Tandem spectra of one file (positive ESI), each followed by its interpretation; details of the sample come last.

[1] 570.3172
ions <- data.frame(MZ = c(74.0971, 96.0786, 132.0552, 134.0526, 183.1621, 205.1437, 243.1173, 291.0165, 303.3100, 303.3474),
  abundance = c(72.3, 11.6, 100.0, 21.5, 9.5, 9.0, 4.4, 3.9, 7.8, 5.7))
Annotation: No confident match or formula. Retention time: 265 s.

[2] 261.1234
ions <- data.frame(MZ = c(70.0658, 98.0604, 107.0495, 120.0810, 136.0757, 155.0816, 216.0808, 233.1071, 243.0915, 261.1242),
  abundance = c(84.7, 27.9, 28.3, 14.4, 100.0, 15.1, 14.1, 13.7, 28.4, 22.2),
  annotation = c("C4H8N+ pyrrolinium (proline/pyrrolidine immonium)", "C5H8NO+", "C7H7O+ hydroxybenzyl", NA, "C8H10NO+ tyrosine immonium", "C7H11N2O2+ (*C1N=C(O)C2CCCN2C1=O)", NA, NA, NA, "precursor"))
Annotation: cyclo(tyrosyl-prolyl), C14H16N2O3, [M+H]+, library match (level 2). SMILES O=C1C(Cc2ccc(O)cc2)N=C(O)C2CCCN12. Retention time: 270 s.

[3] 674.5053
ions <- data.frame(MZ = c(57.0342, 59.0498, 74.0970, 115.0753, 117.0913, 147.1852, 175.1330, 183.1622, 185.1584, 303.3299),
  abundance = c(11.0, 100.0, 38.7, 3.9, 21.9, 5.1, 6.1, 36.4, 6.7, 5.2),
  annotation = c("C3H5O+", "C3H7O+", NA, NA, "C6H13O2+", NA, "C9H19O3+", NA, NA, NA))
Annotation: Composition C33H72NO12+; not identified further. Confidence 0.97. Retention time: 270 s.

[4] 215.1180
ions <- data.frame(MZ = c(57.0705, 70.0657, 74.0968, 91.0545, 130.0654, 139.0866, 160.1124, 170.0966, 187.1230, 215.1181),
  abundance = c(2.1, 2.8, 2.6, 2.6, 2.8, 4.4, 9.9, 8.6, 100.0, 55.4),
  annotation = c(NA, NA, NA, NA, NA, "C7H11N2O+ loss of C6H4", "C11H14N+ loss of C2HNO", "C12H12N+ loss of CH3NO", "C12H15N2+ loss of CO", "precursor"))
Annotation: Composition C13H15N2O+; not identified further. Confidence 0.99. Retention time: 273 s.

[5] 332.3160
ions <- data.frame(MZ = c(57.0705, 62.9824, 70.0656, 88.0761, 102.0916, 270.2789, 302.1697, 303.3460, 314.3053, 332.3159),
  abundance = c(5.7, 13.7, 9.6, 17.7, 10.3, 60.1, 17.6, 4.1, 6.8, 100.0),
  annotation = c("C4H9+", NA, NA, NA, NA, "C17H36NO+ loss of C2H6O2", NA, NA, "C19H40NO2+ loss of H2O", "precursor"))
Annotation: Composition C19H42NO3+; not identified further. Confidence 0.97. Retention time: 273 s.

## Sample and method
Organism or sample type: Bacillus subtilis
Study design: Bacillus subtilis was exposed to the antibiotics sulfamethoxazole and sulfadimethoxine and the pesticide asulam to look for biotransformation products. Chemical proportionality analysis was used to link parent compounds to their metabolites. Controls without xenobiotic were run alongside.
Treatment: untreated control
Data set: ChemProp2-Xenobiotic Metabolism
Keywords: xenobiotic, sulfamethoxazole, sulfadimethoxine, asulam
